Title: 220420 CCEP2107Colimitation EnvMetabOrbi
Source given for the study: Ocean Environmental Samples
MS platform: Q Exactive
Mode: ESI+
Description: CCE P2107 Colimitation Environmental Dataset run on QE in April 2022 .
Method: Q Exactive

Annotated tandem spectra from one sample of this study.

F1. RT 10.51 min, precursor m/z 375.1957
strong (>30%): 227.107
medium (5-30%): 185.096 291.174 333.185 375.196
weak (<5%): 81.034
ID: Tentative composition C25H27O3+. (p = 0.72).
Peak assignments: 81.034: C5H5O+ | 185.096: C13H13O+ | 227.107: C15H15O2+ | 291.174: C21H23O+ (C4H4O2 lost) | 333.185: C23H25O2+ (C2H2O lost) | 375.196: precursor

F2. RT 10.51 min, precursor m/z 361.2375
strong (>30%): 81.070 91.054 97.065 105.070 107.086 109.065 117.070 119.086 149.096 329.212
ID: Composition C22H33O4+; not identified further. (p = 1.00).
Peak assignments: 81.070: C6H9+ | 91.054: C7H7+ | 97.065: C6H9O+ | 105.070: C8H9+ | 107.086: C8H11+ | 109.065: C7H9O+ | 117.070: C9H9+ | 119.086: C9H11+ | 149.096: C10H13O+ | 329.212: C21H29O3+ (CH4O lost)

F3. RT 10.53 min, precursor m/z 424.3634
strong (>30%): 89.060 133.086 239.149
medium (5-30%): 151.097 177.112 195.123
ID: [M+NH4]+ of C22H46O6: Laureth-5, CCCCCCCCCCCCOCCOCCOCCOCCOCCO, or an isomer much like it. Likely class: Organooxygen compounds. (p = 0.91).
Peak assignments: 151.097: C6H15O4+ | 195.123: C8H19O5+ | 239.149: C10H23O6+
Possible structures for C22H46O6 [M+NH4]+ (probability): 48% Laureth-5, CCCCCCCCCCCCOCCOCCOCCOCCOCCO | 52% something else

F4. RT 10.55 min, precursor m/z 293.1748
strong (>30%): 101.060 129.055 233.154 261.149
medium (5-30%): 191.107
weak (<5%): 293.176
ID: Likely formula C17H24O4 ([M+H]+, ion C17H25O4+). (p = 1.00).
Peak assignments: 101.060: C5H9O2+ | 129.055: C6H9O3+ | 191.107: C12H15O2+ | 233.154: C15H21O2+ (C2H4O2 lost) | 261.149: C16H21O3+ (CH4O lost) | 293.176: precursor
Possible structures for C17H24O4 [M+H]+ (probability): 11% COC(=O)CCCC(=O)c1cc(C(C)C)c(OC)cc1C | 6% methyl 5-(4-ethoxy-2,3,6-trimethylphenyl)-5-oxopentanoate, CCOc1cc(C)c(C(=O)CCCC(=O)OC)c(C)c1C | 83% something else

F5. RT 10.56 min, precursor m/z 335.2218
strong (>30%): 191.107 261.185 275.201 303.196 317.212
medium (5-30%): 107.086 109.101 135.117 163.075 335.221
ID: Composition C20H31O4+; not identified further. (p = 1.00).
Peak assignments: 107.086: C8H11+ | 109.101: C8H13+ | 135.117: C10H15+ | 163.075: C10H11O2+ | 191.107: C12H15O2+ | 261.185: C17H25O2+ (C3H6O2 lost) | 275.201: C18H27O2+ (C2H4O2 lost) | 303.196: C19H27O3+ (CH4O lost) | 317.212: C20H29O3+ (H2O lost) | 335.221: precursor

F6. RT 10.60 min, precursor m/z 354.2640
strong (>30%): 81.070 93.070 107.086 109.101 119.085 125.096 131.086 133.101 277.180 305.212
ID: Likely formula C20H32O4 ([M+NH4]+, ion C20H36NO4+). (p = 0.94).
Peak assignments: 81.070: C6H9+ | 93.070: C7H9+ | 107.086: C8H11+ | 109.101: C8H13+ | 119.085: C9H11+ | 125.096: C8H13O+ | 131.086: C10H11+ | 133.101: C10H13+ | 277.180: C17H25O3+ (C3H11NO lost) | 305.212: C19H29O3+ (CH7NO lost)

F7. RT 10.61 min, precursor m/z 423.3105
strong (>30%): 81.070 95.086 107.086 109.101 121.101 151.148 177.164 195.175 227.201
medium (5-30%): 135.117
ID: Composition C25H43O5+; not identified further. (p = 0.99).
Peak assignments: 81.070: C6H9+ | 95.086: C7H11+ | 107.086: C8H11+ | 109.101: C8H13+ | 121.101: C9H13+ | 135.117: C10H15+ | 151.148: C11H19+ | 177.164: C13H21+ | 195.175: C13H23O+ | 227.201: C14H27O2+

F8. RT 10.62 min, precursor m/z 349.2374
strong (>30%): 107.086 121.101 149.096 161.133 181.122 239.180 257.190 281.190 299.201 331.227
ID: Composition C21H33O4+; not identified further. (p = 1.00).
Peak assignments: 107.086: C8H11+ | 121.101: C9H13+ | 149.096: C10H13O+ | 161.133: C12H17+ | 181.122: C11H17O2+ | 239.180: C18H23+ | 257.190: C18H25O+ (C3H8O3 lost) | 281.190: C20H25O+ (CH8O3 lost) | 299.201: C20H27O2+ (CH6O2 lost) | 331.227: C21H31O3+ (H2O lost)
